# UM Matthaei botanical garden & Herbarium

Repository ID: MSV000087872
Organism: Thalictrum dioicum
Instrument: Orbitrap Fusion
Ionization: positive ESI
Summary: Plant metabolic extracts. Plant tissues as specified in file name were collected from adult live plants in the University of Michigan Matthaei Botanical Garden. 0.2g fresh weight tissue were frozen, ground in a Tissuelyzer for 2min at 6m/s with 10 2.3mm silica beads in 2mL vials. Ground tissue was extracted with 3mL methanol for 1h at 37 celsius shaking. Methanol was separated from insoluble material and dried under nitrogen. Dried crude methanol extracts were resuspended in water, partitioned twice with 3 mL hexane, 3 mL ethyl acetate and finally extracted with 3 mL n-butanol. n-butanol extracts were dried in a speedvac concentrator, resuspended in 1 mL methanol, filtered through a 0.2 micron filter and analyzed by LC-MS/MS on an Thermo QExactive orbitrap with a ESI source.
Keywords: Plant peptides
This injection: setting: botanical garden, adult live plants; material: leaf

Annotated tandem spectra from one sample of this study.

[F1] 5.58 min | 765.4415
strong (>30%): 271.0599 [C15H11O5+] 125.0962 [C8H13O+] 107.0859 [C8H11+] 453.3359 [C30H45O3+] 435.3244 [C30H43O2+] 109.1014 [C8H13+] 85.0288 [C4H5O2+]
medium (5-30%): 395.2925 173.1322 95.0858 [C7H11+] 97.0286 [C5H5O2+] 147.1166 81.0708 [C6H9+] 417.3159 [C30H41O+] 309.2208 [C22H29O+] 251.1790 [C19H23+] 327.2318 [C22H31O2+] 159.1166 377.2833 [C27H37O+] 185.1322 [C14H17+] 145.0494 145.1014 69.0342 [C4H5O+] 213.1641 [C16H21+] 133.0496 [C5H9O4+] 121.1013 197.1320 [C15H17+] 73.0290 [C3H5O2+]
Interpretation: Ion formula C41H65O13+; adduct and structure open. Confidence 0.99.

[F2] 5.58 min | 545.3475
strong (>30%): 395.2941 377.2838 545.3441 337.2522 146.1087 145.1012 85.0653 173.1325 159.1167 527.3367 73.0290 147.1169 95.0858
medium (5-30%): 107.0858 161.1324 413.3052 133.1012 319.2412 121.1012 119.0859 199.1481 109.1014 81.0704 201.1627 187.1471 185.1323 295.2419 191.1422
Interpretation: Unassigned.

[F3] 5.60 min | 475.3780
strong (>30%): 99.0808 [C6H11O+] 299.2365 [C21H31O+ (loss of C9H20O3)] 159.1167 143.1066 [C8H15O2+] 217.1585 [C15H21O+] 287.2368 [C20H31O+ (loss of C10H20O3)] 127.1118 [C8H15O+] 95.0859 [C7H11+] 317.2472 [C21H33O2+ (loss of C9H18O2)] 173.1324 145.1010 475.3776 [precursor] 109.1014 [C8H13+] 147.1168 199.1480 [C15H19+] 439.3565 [C30H47O2+ (loss of 2 H2O)] 125.0962 [C8H13O+] 185.1325 [C14H17+] 281.2263 457.3669 [C30H49O3+ (loss of H2O)] 107.0859 [C8H11+] 187.1480 161.1326 259.2053 [C18H27O+] 133.1010 175.1478
medium (5-30%): 135.1169 121.1014
Interpretation: Ion formula C30H51O4+; adduct and structure open. Confidence 1.00.

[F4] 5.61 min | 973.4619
strong (>30%): 127.0390 145.0495 105.0185 [C3H5O4+] 231.0497 [C9H11O7+] 295.2419 [C22H31+] 97.0287 [C5H5O2+] 249.0602 [C9H13O8+] 85.0289 [C4H5O2+] 395.2942 [C27H39O2+]
medium (5-30%): 273.0601 [C11H13O8+] 377.2834 [C27H37O+] 363.0911 [C14H19O11+] 109.0286 [C6H5O2+] 345.0817 [C14H17O10+] 223.0597 [C11H11O5+] 313.2519 [C22H33O+] 213.0394 [C9H9O6+] 189.0390 [C7H9O6+] 413.3045 [C27H41O3+] 87.0081 [C3H3O3+] 241.0704 [C11H13O6+] 201.1637 69.0341 [C4H5O+] 85.0652 [C5H9O+] 81.0340 [C5H5O+] 159.0288 [C6H7O5+] 99.0443 [C5H7O2+] 255.2105 [C19H27+]
Interpretation: Ion formula C47H73O21+; adduct and structure open. Class: Steroids and steroid derivatives. Confidence 0.99.

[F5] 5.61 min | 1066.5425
strong (>30%): 127.0391 145.0495 109.1015 [C8H13+] 105.0185 [C3H5O4+] 85.0290 [C4H5O2+] 391.2841 [C24H39O4+] 231.0495 [C9H11O7+] 97.0288 [C5H5O2+] 337.2527 [C24H33O+]
medium (5-30%): 249.0601 [C9H13O8+] 455.3536 [C30H47O3+] 437.3461 [C23H49O7+] 273.0600 [C11H13O8+] 419.3289 523.3373 363.0920 [C14H19O11+] 109.0285 [C6H5O2+] 345.0833 [C17H15NO7+•] 355.2631 [C24H35O2+] 151.1117 [C10H15O+] 95.0859 [C7H11+] 163.0597 [C6H11O5+] 295.2421 [C22H31+] 161.1323 147.1166 107.0858 [C8H11+] 213.0394 [C9H9O6+] 173.1322
Interpretation: Ion formula C50H84NO23+; adduct and structure open. Confidence 0.96.

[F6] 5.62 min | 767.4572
strong (>30%): 125.0962 [C8H13O+] 107.0858 [C8H11+]
medium (5-30%): 419.3311 [C30H43O+] 109.1015 [C8H13+] 437.3399 [C30H45O2+] 85.0288 [C4H5O2+] 145.0493 97.0289 [C5H5O2+] 73.0290 [C3H5O2+] 133.0494 [C5H9O4+] 95.0858 [C7H11+] 127.0390 201.1638 295.2415 [C22H31+] 145.1009 115.0392 [C5H7O3+] 81.0704 [C6H9+] 173.1325 121.1011 199.1481 [C15H19+] 133.1013 147.1169 161.1324 313.2519 [C22H33O+] 401.3201 [C30H41+] 187.1485 171.1167 [C13H15+]
weak (<5%): 215.1791 [C16H23+]
Interpretation: Ion formula C41H67O13+; adduct and structure open. Confidence 1.00.

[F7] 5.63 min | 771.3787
strong (>30%): 337.2522 [C24H33O+] 391.2838 [C24H39O4+] 355.2628 [C24H35O2+] 127.0391 105.0185 [C3H5O4+] 295.2415 [C22H31+]
medium (5-30%): 297.2210 [C21H29O+] 145.0495 97.0289 [C5H5O2+] 231.0496 [C9H11O7+] 99.0808 [C6H11O+] 85.0289 [C4H5O2+] 373.2737 [C24H37O3+] 325.2520 [C23H33O+] 273.0604 [C11H13O8+] 201.1639 319.2420 [C24H31+] 185.1319 [C14H17+] 293.2261 [C22H29+] 95.0861 [C7H11+] 109.0286 [C6H5O2+] 145.1012 239.1799 [C18H23+] 107.0859 [C8H11+] 189.0392 [C7H9O6+] 189.1642 [C14H21+] 187.1485 159.1169
Interpretation: Ion formula C38H59O16+; adduct and structure open. Class: Steroids and steroid derivatives. Confidence 0.94.

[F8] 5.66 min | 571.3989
strong (>30%): 421.3463 [C30H45O+ (loss of C5H10O5)] 571.3994 [precursor] 363.3042 [C27H39+] 217.1949 [C16H25+] 73.0291 [C3H5O2+] 215.1794 [C16H23+] 109.1014 [C8H13+]
medium (5-30%): 439.3572 [C30H47O2+ (loss of C5H8O4)] 173.1323 201.1638 95.0860 [C7H11+] 135.1169 403.3350 [C30H43+ (loss of C5H12O6)] 159.1168 145.1009 185.1324 [C14H17+] 203.1431 [C14H19O+] 147.1169 161.1322 133.1012 175.1480 121.1013 187.1483 115.0392 [C5H7O3+] 107.0858 [C8H11+] 553.3891 [C35H53O5+ (loss of H2O)] 123.1170 [C9H15+] 203.1792 [C15H23+]
Interpretation: Ion formula C35H55O6+; adduct and structure open. Confidence 0.99.

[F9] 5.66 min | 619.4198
strong (>30%): 109.1015 [C8H13+] 95.0860 [C7H11+] 147.1167 271.2051 [C19H27O+] 145.1013 135.1169 133.1014 159.1167 121.1014 583.3988 [C36H55O6+ (loss of 2 H2O)] 439.3571 [C30H47O2+ (loss of C6H12O6)] 217.1954 [C16H25+] 107.0858 [C8H11+] 253.1953 [C19H25+] 213.1643 [C16H21+] 185.1326 [C14H17+] 173.1326 161.1324 177.1274 [C12H17O+] 601.4076 123.1170 [C9H15+] 565.3871 [C36H53O5+ (loss of 3 H2O)] 203.1431 [C14H19O+] 149.1326 [C11H17+] 547.3773 [C36H51O4+ (loss of H8O4)] 85.0290 [C4H5O2+] 175.1485 289.2168 [C19H29O2+]
Interpretation: Ion formula C36H59O8+; adduct and structure open. Confidence 1.00.

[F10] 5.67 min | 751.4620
strong (>30%): 439.3567 [C30H47O2+] 421.3456 [C30H45O+] 109.1015 [C8H13+] 217.1947 [C16H25+] 95.0859 [C7H11+] 203.1428 [C14H19O+] 159.1166 133.1013 147.1167 145.1012 135.1169 121.1011
medium (5-30%): 161.1322 185.1326 [C14H17+] 173.1326 97.0288 [C5H5O2+] 175.1482 583.3993 [C36H55O6+ (loss of C5H12O6)] 85.0290 [C4H5O2+] 363.3044 [C27H39+] 107.0857 [C8H11+] 119.0857 [C9H11+] 403.3370 [C30H43+] 123.1170 [C9H15+] 201.1645 565.3869 149.1327 [C11H17+] 253.1954 [C19H25+]
Interpretation: Ion formula C41H67O12+; adduct and structure open. Confidence 1.00.

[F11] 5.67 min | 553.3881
strong (>30%): 403.3355 [C30H43+ (loss of C5H10O5)] 553.3886 [precursor] 201.1635 73.0290 [C3H5O2+] 109.1015 [C8H13+]
medium (5-30%): 215.1794 [C16H23+] 95.0860 [C7H11+] 199.1480 [C15H19+] 159.1167 145.1014 187.1479 147.1168 107.0859 [C8H11+] 421.3456 [C30H45O+ (loss of C5H8O4)] 121.1016 185.1324 [C14H17+] 213.1636 [C16H21+] 203.1793 [C15H23+] 81.0705 [C6H9+] 335.2729 [C25H35+] 189.1637 [C14H21+] 135.1168 173.1326 133.1010 175.1480 227.1794 [C17H23+] 119.0857 [C9H11+] 161.1324
Interpretation: Ion formula C35H53O5+; adduct and structure open. Confidence 0.99.

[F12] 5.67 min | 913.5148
strong (>30%): 439.3570 [C30H47O2+] 421.3459 [C30H45O+] 145.0495 85.0289 [C4H5O2+] 109.1014 [C8H13+] 133.0495 [C5H9O4+] 217.1949 [C16H25+] 97.0288 [C5H5O2+] 127.0391 163.0598 [C6H11O5+]
medium (5-30%): 403.3356 [C30H43+] 363.3037 [C27H39+] 115.0391 [C5H7O3+] 583.3996 [C36H55O6+] 95.0860 [C7H11+] 73.0290 [C3H5O2+] 159.1167 145.1012 147.1165 161.1324 185.1319 [C14H17+] 203.1432 [C14H19O+] 201.1635 175.1479 565.3884 [C36H53O5+] 135.1171 133.1012 619.4222 [C36H59O8+]
Interpretation: Ion formula C47H77O17+; adduct and structure open. Confidence 0.99.
